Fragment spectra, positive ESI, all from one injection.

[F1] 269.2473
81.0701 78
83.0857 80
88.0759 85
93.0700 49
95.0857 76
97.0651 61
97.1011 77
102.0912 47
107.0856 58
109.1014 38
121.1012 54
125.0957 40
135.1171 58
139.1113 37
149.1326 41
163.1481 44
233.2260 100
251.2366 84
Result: Ion formula C17H33O2+; adduct and structure open. (p = 0.99). Retention 976 s.
Annotated peaks: 251.2366 C17H31O+ (H2O lost); 233.2260 C17H29+ (2 H2O lost); 139.1113 C9H15O+; 135.1171 C10H15+; 125.0957 C8H13O+; 121.1012 C9H13+; 109.1014 C8H13+; 107.0856 C8H11+; 97.1011 C7H13+; 97.0651 C6H9O+; 95.0857 C7H11+; 93.0700 C7H9+; 83.0857 C6H11+; 81.0701 C6H9+

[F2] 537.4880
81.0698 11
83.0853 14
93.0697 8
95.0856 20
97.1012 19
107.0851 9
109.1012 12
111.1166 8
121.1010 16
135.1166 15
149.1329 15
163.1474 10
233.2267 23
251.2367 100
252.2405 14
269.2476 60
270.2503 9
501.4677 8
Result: Ion formula C34H65O4+; adduct and structure open. (p = 1.00). Retention 977 s.
Annotated peaks: 501.4677 C34H61O2+ (2 H2O lost); 269.2476 C17H33O2+; 251.2367 C17H31O+; 233.2267 C17H29+; 163.1474 C12H19+; 149.1329 C11H17+; 135.1166 C10H15+; 121.1010 C9H13+; 111.1166 C8H15+; 109.1012 C8H13+; 107.0851 C8H11+; 97.1012 C7H13+; 95.0856 C7H11+; 93.0697 C7H9+; 83.0853 C6H11+; 81.0698 C6H9+

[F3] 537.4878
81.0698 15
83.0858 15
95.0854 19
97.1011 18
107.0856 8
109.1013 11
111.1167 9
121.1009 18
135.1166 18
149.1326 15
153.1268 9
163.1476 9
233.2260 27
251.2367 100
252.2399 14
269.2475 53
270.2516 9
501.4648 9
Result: Ion formula C34H65O4+; adduct and structure open. (p = 1.00). Retention 977 s.
Annotated peaks: 501.4648 C34H61O2+ (2 H2O lost); 269.2475 C17H33O2+; 251.2367 C17H31O+; 233.2260 C17H29+; 163.1476 C12H19+; 153.1268 C10H17O+; 149.1326 C11H17+; 135.1166 C10H15+; 121.1009 C9H13+; 111.1167 C8H15+; 109.1013 C8H13+; 107.0856 C8H11+; 97.1011 C7H13+; 95.0854 C7H11+; 83.0858 C6H11+; 81.0698 C6H9+

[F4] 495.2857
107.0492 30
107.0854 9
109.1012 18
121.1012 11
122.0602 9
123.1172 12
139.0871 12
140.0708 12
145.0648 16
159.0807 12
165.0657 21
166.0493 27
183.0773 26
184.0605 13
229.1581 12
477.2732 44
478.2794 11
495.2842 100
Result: Ion C29H39N2O5+, likely [M+H]+ of C29H38N2O5; structure open. (p = 0.94). Retention 981 s.
Structure candidates for C29H38N2O5 [M+H]+, most likely first: Ikarugamycin epoxide, CCC1C(C)CC2C3CC4C=CC(O)=C5C(=O)NC(CCCNC(=O)C=CCC4C3C3OC3C12)C5=O: 0.13; Xanthobaccin C, CCC1CC2CC3C4CC=CC(=O)NCCCC5NC(=O)C(=C5O)C(=O)C=CC4CC(=O)C3C2C1C: 0.13; not listed: 0.74
Annotated peaks: 495.2842 C29H39N2O5+ precursor; 477.2732 C29H37N2O4+ (H2O lost); 229.1581 C16H21O+; 184.0605 C8H10NO4+; 166.0493 C8H8NO3+; 165.0657 C8H9N2O2+; 159.0807 C11H11O+; 145.0648 C10H9O+; 140.0708 C7H10NO2+; 139.0871 C7H11N2O+; 123.1172 C9H15+; 122.0602 C7H8NO+; 121.1012 C9H13+; 109.1012 C8H13+; 107.0854 C8H11+; 107.0492 C7H7O+

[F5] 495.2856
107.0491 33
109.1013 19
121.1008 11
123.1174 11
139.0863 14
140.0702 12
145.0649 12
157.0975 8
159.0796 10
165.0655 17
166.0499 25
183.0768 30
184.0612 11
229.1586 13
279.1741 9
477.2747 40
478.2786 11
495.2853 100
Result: Ion C29H39N2O5+, likely [M+H]+ of C29H38N2O5; structure open. (p = 0.91). Retention 983 s.
Structure candidates for C29H38N2O5 [M+H]+, most likely first: Ikarugamycin epoxide, CCC1C(C)CC2C3CC4C=CC(O)=C5C(=O)NC(CCCNC(=O)C=CCC4C3C3OC3C12)C5=O: 0.14; Xanthobaccin C, CCC1CC2CC3C4CC=CC(=O)NCCCC5NC(=O)C(=C5O)C(=O)C=CC4CC(=O)C3C2C1C: 0.05; not listed: 0.81
Annotated peaks: 495.2853 C29H39N2O5+ precursor; 477.2747 C29H37N2O4+ (H2O lost); 279.1741 C20H23O+; 229.1586 C16H21O+; 184.0612 C8H10NO4+; 183.0768 C8H11N2O3+; 166.0499 C8H8NO3+; 165.0655 C8H9N2O2+; 159.0796 C11H11O+; 157.0975 C7H13N2O2+; 145.0649 C10H9O+; 140.0702 C7H10NO2+; 139.0863 C7H11N2O+; 123.1174 C9H15+; 121.1008 C9H13+; 109.1013 C8H13+; 107.0491 C7H7O+

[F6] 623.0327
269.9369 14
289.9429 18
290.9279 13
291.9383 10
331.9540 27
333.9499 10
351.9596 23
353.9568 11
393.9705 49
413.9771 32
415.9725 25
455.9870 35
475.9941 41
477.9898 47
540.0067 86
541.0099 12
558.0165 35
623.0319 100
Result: Unknown. Retention 983 s.

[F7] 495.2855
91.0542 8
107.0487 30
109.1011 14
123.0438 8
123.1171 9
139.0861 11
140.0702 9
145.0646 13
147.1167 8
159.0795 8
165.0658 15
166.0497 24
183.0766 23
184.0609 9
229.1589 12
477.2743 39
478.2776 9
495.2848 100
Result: Ion C29H39N2O5+, likely [M+H]+ of C29H38N2O5; structure open. (p = 0.92). Retention 984 s.
Structure candidates for C29H38N2O5 [M+H]+, most likely first: Ikarugamycin epoxide, CCC1C(C)CC2C3CC4C=CC(O)=C5C(=O)NC(CCCNC(=O)C=CCC4C3C3OC3C12)C5=O: 0.15; Xanthobaccin C, CCC1CC2CC3C4CC=CC(=O)NCCCC5NC(=O)C(=C5O)C(=O)C=CC4CC(=O)C3C2C1C: 0.05; not listed: 0.80
Annotated peaks: 495.2848 C29H39N2O5+ precursor; 477.2743 C29H37N2O4+ (H2O lost); 229.1589 C16H21O+; 184.0609 C8H10NO4+; 183.0766 C8H11N2O3+; 166.0497 C8H8NO3+; 165.0658 C8H9N2O2+; 159.0795 C11H11O+; 147.1167 C11H15+; 145.0646 C10H9O+; 140.0702 C7H10NO2+; 139.0861 C7H11N2O+; 123.1171 C9H15+; 123.0438 C7H7O2+; 109.1011 C8H13+; 107.0487 C7H7O+; 91.0542 C7H7+

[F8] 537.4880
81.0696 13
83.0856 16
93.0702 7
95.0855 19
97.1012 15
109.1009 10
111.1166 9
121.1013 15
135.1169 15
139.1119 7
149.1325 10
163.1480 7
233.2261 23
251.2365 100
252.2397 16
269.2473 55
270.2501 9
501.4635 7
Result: Ion formula C34H65O4+; adduct and structure open. (p = 1.00). Retention 991 s.
Annotated peaks: 269.2473 C17H33O2+; 251.2365 C17H31O+; 233.2261 C17H29+; 163.1480 C12H19+; 149.1325 C11H17+; 139.1119 C9H15O+; 135.1169 C10H15+; 121.1013 C9H13+; 111.1166 C8H15+; 109.1009 C8H13+; 97.1012 C7H13+; 95.0855 C7H11+; 93.0702 C7H9+; 83.0856 C6H11+; 81.0696 C6H9+

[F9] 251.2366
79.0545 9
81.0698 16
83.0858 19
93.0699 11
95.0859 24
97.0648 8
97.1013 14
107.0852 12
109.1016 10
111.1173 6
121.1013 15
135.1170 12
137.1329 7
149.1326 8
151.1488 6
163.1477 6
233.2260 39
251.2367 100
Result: Ion formula C17H31O+; adduct and structure open. (p = 1.00) Co-elutes with F8, which gives this ion as a fragment: possibly formed in the source. Retention 993 s.
Annotated peaks: 251.2367 C17H31O+ precursor; 233.2260 C17H29+ (H2O lost); 163.1477 C12H19+ (C5H12O lost); 151.1488 C11H19+; 149.1326 C11H17+; 137.1329 C10H17+; 135.1170 C10H15+; 121.1013 C9H13+; 111.1173 C8H15+; 109.1016 C8H13+; 107.0852 C8H11+; 97.1013 C7H13+; 97.0648 C6H9O+; 95.0859 C7H11+; 93.0699 C7H9+; 83.0858 C6H11+; 81.0698 C6H9+; 79.0545 C6H7+

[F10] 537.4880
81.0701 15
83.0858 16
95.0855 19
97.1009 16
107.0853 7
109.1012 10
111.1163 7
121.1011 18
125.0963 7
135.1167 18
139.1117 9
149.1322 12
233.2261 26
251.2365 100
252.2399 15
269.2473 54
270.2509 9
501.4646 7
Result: Ion formula C34H65O4+; adduct and structure open. (p = 1.00). Retention 993 s.
Annotated peaks: 501.4646 C34H61O2+ (2 H2O lost); 269.2473 C17H33O2+; 251.2365 C17H31O+; 233.2261 C17H29+; 149.1322 C11H17+; 139.1117 C9H15O+; 135.1167 C10H15+; 125.0963 C8H13O+; 121.1011 C9H13+; 111.1163 C8H15+; 109.1012 C8H13+; 107.0853 C8H11+; 97.1009 C7H13+; 95.0855 C7H11+; 83.0858 C6H11+; 81.0701 C6H9+

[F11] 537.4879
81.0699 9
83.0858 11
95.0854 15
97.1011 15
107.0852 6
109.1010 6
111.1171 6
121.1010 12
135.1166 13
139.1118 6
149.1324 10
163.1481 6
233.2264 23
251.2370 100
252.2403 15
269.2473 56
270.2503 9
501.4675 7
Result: Ion formula C34H65O4+; adduct and structure open. (p = 1.00). Retention 994 s.
Annotated peaks: 501.4675 C34H61O2+ (2 H2O lost); 269.2473 C17H33O2+; 251.2370 C17H31O+; 233.2264 C17H29+; 163.1481 C12H19+; 149.1324 C11H17+; 139.1118 C9H15O+; 135.1166 C10H15+; 121.1010 C9H13+; 111.1171 C8H15+; 109.1010 C8H13+; 107.0852 C8H11+; 97.1011 C7H13+; 95.0854 C7H11+; 83.0858 C6H11+; 81.0699 C6H9+

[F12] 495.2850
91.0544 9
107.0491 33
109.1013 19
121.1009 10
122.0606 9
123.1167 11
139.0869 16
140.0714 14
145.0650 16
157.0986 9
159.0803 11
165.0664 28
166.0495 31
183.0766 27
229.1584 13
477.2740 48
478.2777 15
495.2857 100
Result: Ion C29H39N2O5+, likely [M+H]+ of C29H38N2O5; structure open. (p = 0.94). Retention 995 s.
Structure candidates for C29H38N2O5 [M+H]+, most likely first: Ikarugamycin epoxide, CCC1C(C)CC2C3CC4C=CC(O)=C5C(=O)NC(CCCNC(=O)C=CCC4C3C3OC3C12)C5=O: 0.13; Xanthobaccin C, CCC1CC2CC3C4CC=CC(=O)NCCCC5NC(=O)C(=C5O)C(=O)C=CC4CC(=O)C3C2C1C: 0.13; not listed: 0.74
Annotated peaks: 495.2857 C29H39N2O5+ precursor; 477.2740 C29H37N2O4+ (H2O lost); 229.1584 C16H21O+; 183.0766 C8H11N2O3+; 166.0495 C8H8NO3+; 165.0664 C8H9N2O2+; 159.0803 C11H11O+; 145.0650 C10H9O+; 140.0714 C7H10NO2+; 139.0869 C7H11N2O+; 123.1167 C9H15+; 122.0606 C7H8NO+; 121.1009 C9H13+; 109.1013 C8H13+; 107.0491 C7H7O+; 91.0544 C7H7+

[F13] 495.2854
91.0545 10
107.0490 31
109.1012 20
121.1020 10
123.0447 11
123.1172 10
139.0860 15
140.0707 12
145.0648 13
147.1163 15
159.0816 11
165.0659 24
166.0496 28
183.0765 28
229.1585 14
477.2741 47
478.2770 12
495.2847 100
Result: Ion C29H39N2O5+, likely [M+H]+ of C29H38N2O5; structure open. (p = 0.94). Retention 997 s.
Structure candidates for C29H38N2O5 [M+H]+, most likely first: Ikarugamycin epoxide, CCC1C(C)CC2C3CC4C=CC(O)=C5C(=O)NC(CCCNC(=O)C=CCC4C3C3OC3C12)C5=O: 0.13; Xanthobaccin C, CCC1CC2CC3C4CC=CC(=O)NCCCC5NC(=O)C(=C5O)C(=O)C=CC4CC(=O)C3C2C1C: 0.13; not listed: 0.74
Annotated peaks: 495.2847 C29H39N2O5+ precursor; 477.2741 C29H37N2O4+ (H2O lost); 229.1585 C16H21O+; 183.0765 C8H11N2O3+; 166.0496 C8H8NO3+; 165.0659 C8H9N2O2+; 147.1163 C11H15+; 145.0648 C10H9O+; 140.0707 C7H10NO2+; 139.0860 C7H11N2O+; 123.1172 C9H15+; 123.0447 C7H7O2+; 121.1020 C9H13+; 109.1012 C8H13+; 107.0490 C7H7O+; 91.0545 C7H7+

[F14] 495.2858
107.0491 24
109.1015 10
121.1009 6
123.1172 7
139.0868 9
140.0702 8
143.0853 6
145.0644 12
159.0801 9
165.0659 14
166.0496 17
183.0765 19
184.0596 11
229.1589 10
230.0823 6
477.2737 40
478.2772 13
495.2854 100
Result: Ion C29H39N2O5+, likely [M+H]+ of C29H38N2O5; structure open. (p = 0.94). Retention 998 s.
Structure candidates for C29H38N2O5 [M+H]+, most likely first: Ikarugamycin epoxide, CCC1C(C)CC2C3CC4C=CC(O)=C5C(=O)NC(CCCNC(=O)C=CCC4C3C3OC3C12)C5=O: 0.13; Xanthobaccin C, CCC1CC2CC3C4CC=CC(=O)NCCCC5NC(=O)C(=C5O)C(=O)C=CC4CC(=O)C3C2C1C: 0.13; not listed: 0.74
Annotated peaks: 495.2854 C29H39N2O5+ precursor; 477.2737 C29H37N2O4+ (H2O lost); 229.1589 C16H21O+; 184.0596 C8H10NO4+; 183.0765 C8H11N2O3+; 166.0496 C8H8NO3+; 165.0659 C8H9N2O2+; 159.0801 C11H11O+; 145.0644 C10H9O+; 143.0853 C11H11+; 140.0702 C7H10NO2+; 139.0868 C7H11N2O+; 123.1172 C9H15+; 121.1009 C9H13+; 109.1015 C8H13+; 107.0491 C7H7O+

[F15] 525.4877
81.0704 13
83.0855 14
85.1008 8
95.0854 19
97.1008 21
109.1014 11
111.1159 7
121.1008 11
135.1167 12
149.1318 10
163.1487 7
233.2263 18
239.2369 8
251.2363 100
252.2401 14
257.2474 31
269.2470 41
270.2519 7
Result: Ion formula C33H65O4+; adduct and structure open. (p = 0.96). Retention 998 s.
Annotated peaks: 269.2470 C17H33O2+; 257.2474 C16H33O2+; 251.2363 C17H31O+; 239.2369 C16H31O+; 233.2263 C17H29+; 163.1487 C12H19+; 149.1318 C11H17+; 135.1167 C10H15+; 121.1008 C9H13+; 111.1159 C8H15+; 109.1014 C8H13+; 97.1008 C7H13+; 95.0854 C7H11+; 85.1008 C6H13+; 83.0855 C6H11+; 81.0704 C6H9+

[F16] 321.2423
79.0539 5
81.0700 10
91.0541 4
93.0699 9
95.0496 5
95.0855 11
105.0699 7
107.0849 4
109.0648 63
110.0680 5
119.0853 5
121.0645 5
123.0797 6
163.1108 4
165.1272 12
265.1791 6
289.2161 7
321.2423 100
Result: Level 3: related to FA 18:3 methyl ester, with +CO (+27.9949 Da). Formula C20H32O3, [M+H]+. The formula is firmer than the structure. Retention 1001 s.
Annotated peaks: 321.2423 C20H33O3+ precursor; 289.2161 C19H29O2+ (CH4O lost); 165.1272 C11H17O+; 163.1108 C11H15O+; 123.0797 C8H11O+; 121.0645 C8H9O+; 119.0853 C9H11+; 109.0648 C7H9O+; 107.0849 C8H11+; 105.0699 C8H9+; 95.0855 C7H11+; 95.0496 C6H7O+; 93.0699 C7H9+; 91.0541 C7H7+; 81.0700 C6H9+; 79.0539 C6H7+

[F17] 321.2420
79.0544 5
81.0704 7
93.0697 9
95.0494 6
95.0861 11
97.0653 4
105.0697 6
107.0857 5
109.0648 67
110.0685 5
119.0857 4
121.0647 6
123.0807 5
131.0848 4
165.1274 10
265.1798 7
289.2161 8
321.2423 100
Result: Ion formula C20H33O3+; adduct and structure open. (p = 1.00). Retention 1004 s.
Annotated peaks: 321.2423 C20H33O3+ precursor; 289.2161 C19H29O2+ (CH4O lost); 265.1798 C16H25O3+ (C4H8 lost); 165.1274 C11H17O+; 131.0848 C10H11+; 123.0807 C8H11O+; 121.0647 C8H9O+; 119.0857 C9H11+; 109.0648 C7H9O+; 107.0857 C8H11+; 105.0697 C8H9+; 97.0653 C6H9O+; 95.0861 C7H11+; 95.0494 C6H7O+; 93.0697 C7H9+; 81.0704 C6H9+; 79.0544 C6H7+

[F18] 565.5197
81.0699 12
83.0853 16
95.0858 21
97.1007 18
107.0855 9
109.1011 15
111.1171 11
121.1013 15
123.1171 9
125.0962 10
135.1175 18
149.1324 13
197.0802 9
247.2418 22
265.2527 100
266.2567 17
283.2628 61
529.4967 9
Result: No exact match. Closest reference: DG 36:2 ([M+H]+ 621.5453), shifted by -56.0262 (-C3H4O). Ion C36H69O4+, neutral C36H68O4. The scaffold is a hypothesis. Retention 1024 s.
Annotated peaks: 529.4967 C36H65O2+ (2 H2O lost); 283.2628 C18H35O2+; 265.2527 C18H33O+; 247.2418 C18H31+; 149.1324 C11H17+; 135.1175 C10H15+; 125.0962 C8H13O+; 123.1171 C9H15+; 121.1013 C9H13+; 111.1171 C8H15+; 109.1011 C8H13+; 97.1007 C7H13+; 95.0858 C7H11+; 83.0853 C6H11+; 81.0699 C6H9+

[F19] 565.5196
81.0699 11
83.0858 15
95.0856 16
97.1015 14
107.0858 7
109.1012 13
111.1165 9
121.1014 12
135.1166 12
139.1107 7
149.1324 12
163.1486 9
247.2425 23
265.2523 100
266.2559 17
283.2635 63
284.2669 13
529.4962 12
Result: Ion formula C36H69O4+; adduct and structure open. Likely class: Fatty Acyls. (p = 1.00). Retention 1025 s.
Annotated peaks: 529.4962 C36H65O2+ (2 H2O lost); 283.2635 C18H35O2+; 265.2523 C18H33O+; 247.2425 C18H31+; 163.1486 C12H19+; 149.1324 C11H17+; 139.1107 C9H15O+; 135.1166 C10H15+; 121.1014 C9H13+; 111.1165 C8H15+; 109.1012 C8H13+; 107.0858 C8H11+; 97.1015 C7H13+; 95.0856 C7H11+; 83.0858 C6H11+; 81.0699 C6H9+

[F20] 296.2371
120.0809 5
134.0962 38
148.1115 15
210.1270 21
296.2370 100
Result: Ion C21H30N+, likely [M+H]+ of C21H29N; structure open. (p = 0.96). Retention 1049 s.
Annotated peaks: 296.2370 C21H30N+ precursor; 210.1270 C15H16N+ (C6H14 lost); 148.1115 C10H14N+; 134.0962 C9H12N+; 120.0809 C8H10N+

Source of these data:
Organism: Pseudoalteromonas
Acquired on: impact II
Preparation in this study: Ethyl acetate extraction of cultures (solid phase extraction C18 for Burkholderia); reverse phase C18 LC-MS on a Bruker impact II, positive electrospray; sulfadimethoxine internal standard.
Extract: dried (lyophilized) material
Material: bacterial culture from coral isolate
